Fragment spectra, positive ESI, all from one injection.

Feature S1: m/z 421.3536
(85.0975,38)
(89.0598,132)
(97.0999,47) [C7H13+]
(113.1324,40) [C8H17+]
(130.0926,44)
(133.0852,224)
(169.1943,39) [C12H25+]
(173.1542,39) [C10H21O2+]
(177.1116,224)
(183.2120,101) [C13H27+]
(195.1292,59)
(221.1375,74)
(227.2330,110)
(239.1465,448) [C10H23O6+]
(240.1539,120)
(253.1585,39)
(271.2688,84)
(287.9994,48)
(315.2905,65) [C19H39O3+]
(377.3273,121) [C21H45O5+ (C2H4O lost)]
(384.2417,47)
(421.3512,1000) [C23H49O6+ precursor]
Call: Ion C23H49O6+, likely [M+H]+ of C23H48O6; structure open. Class: Organooxygen compounds. tR 423 s.
Structure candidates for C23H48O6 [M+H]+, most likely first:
46% 2-[2-[2-[2-(2-tridecoxyethoxy)ethoxy]ethoxy]ethoxy]ethanol, CCCCCCCCCCCCCOCCOCCOCCOCCOCCO
4% CC(C)CC(C)CC(C)CC(C)COCCOCCOCCOCCOCCO
3% CC(C)CC(C)CCCC(C)CCOCCOCCOCCOCCOCCO
47% other

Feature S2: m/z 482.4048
(89.0576,48)
(133.0849,171)
(177.1115,103)
(283.1758,1000) [C12H27O7+]
(284.1736,148)
(465.3761,166) [C25H53O7+ (NH3 lost)]
(466.3790,118)
(482.4048,387) [C25H56NO7+ precursor]
Call: Ion C25H56NO7+, likely [M+NH4]+ of C25H52O7; structure open. Class: Organooxygen compounds. tR 416 s.
Structure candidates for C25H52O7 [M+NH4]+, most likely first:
30% CCCCCCCCCCCCCOCCOCCOCCOCCOCCOCCO
6% CCCCCCCCCCCC(C)OCCOCCOCCOCCOCCOCCO (in silico)
3% CCCCCCC(CCCCC)COCCOCCOCCOCCOCCOCCO
61% other

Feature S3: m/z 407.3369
(89.0586,191)
(97.1050,14)
(113.1323,38) [C8H17+]
(133.0853,346)
(134.0880,41)
(151.0964,23) [C6H15O4+]
(169.1908,56)
(177.1120,162)
(195.1231,37) [C8H19O5+]
(213.2153,37)
(221.1350,31)
(239.1482,321) [C10H23O6+]
(240.1555,27)
(254.2420,15)
(257.2452,68)
(258.2493,32)
(301.2745,58)
(302.2749,14)
(319.2808,25)
(363.3087,165)
(364.3103,40)
(407.3358,1000) [C22H47O6+ precursor]
Call: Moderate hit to Laureth-5, CCCCCCCCCCCCOCCOCCOCCOCCOCCO; C22H46O6 as [M+H]+. The formula is firmer than the structure. Branching and double-bond position are not determined by this spectrum. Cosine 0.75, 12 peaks. tR 403 s.

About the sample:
Sample origin: Homo sapiens
Mass spectrometer: maXis
Preparation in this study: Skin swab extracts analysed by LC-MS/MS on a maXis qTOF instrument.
Material: skin swab extract
Title: skin swabs
Repository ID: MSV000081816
